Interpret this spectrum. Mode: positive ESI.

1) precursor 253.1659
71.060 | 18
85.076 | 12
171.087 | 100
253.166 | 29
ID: Putatively Hexazinone (C12H20N4O2, [M+H]+): CN(C)c1nc(=O)n(C2CCCCC2)c(=O)n1C. Belongs to Organic nitrogen compounds / Organonitrogen compounds.
Annotated peaks: 71.060 C3H7N2+; 85.076 C4H9N2+; 171.087 C6H11N4O2+ (*n1c(=O)nc(N(C)C)n(C)c1=O); 253.166 C12H21N4O2+ precursor
